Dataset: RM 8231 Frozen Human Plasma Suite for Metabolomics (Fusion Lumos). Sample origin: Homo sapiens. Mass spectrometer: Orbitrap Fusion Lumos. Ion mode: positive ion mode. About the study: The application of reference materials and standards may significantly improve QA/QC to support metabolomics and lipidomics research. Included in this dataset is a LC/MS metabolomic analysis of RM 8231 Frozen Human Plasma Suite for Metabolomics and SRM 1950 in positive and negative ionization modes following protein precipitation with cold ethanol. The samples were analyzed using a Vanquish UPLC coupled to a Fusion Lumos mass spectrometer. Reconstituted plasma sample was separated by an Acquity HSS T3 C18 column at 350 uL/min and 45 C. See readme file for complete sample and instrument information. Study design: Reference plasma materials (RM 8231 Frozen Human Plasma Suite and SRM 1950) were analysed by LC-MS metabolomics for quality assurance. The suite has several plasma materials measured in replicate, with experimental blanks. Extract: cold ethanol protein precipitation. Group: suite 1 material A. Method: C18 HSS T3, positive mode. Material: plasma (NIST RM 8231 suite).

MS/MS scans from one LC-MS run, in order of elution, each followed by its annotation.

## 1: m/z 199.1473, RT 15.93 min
104.9473 15
106.9629 17
119.0847 10 C9H11+ (C6H8 lost)
129.0689 14 C10H9+ (C5H10 lost)
142.0768 24 C11H10+•
143.0845 31 C11H11+ (C4H8 lost)
155.0845 12 C12H11+ (C3H8 lost)
156.0923 20 C12H12+•
157.1002 51 C12H13+ (C3H6 lost)
169.1002 27 C13H13+ (C2H6 lost)
170.1080 14 C13H14+•
171.1158 27 C13H15+ (C2H4 lost)
184.1234 30 C14H16+•
199.1470 100 C15H19+ precursor
Which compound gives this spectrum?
Ion formula C15H19+; adduct and structure open. (p = 1.00)

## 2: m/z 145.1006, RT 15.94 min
53.0382 7 C4H5+ (C7H8 lost)
56.9643 8
71.0485 7
84.9590 17
91.0535 18 C7H7+ (C4H6 lost)
99.0433 14
105.0690 74 C8H9+ (C3H4 lost)
115.0534 14 C9H7+ (C2H6 lost)
117.0690 24 C9H9+ (C2H4 lost)
128.0611 8
129.0689 15 C10H9+ (CH4 lost)
130.0767 45 C10H10+•
143.0846 8
145.1003 100 C11H13+ precursor
What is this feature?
Ion formula C11H13+; adduct and structure open. (p = 0.99)

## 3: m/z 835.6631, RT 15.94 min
67.0535 5 C5H7+
69.0696 5 C5H9+
71.0723 13
86.0957 100 C5H12N+
95.0847 4 C7H11+
109.1010 6 C8H13+
121.9681 4
124.9984 7
146.9807 80 C2H5NaO4P+
184.0722 46
264.2669 4 C18H34N+
392.3865 5 C26H50NO+
654.6114 92
778.6030 33 C44H86NNaO6P+ (C3H7N lost)
Best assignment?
Likely formula C47H93N2O6P ([M+Na]+, ion C47H93N2NaO6P+). Likely class: Sphingolipids. (p = 0.94)
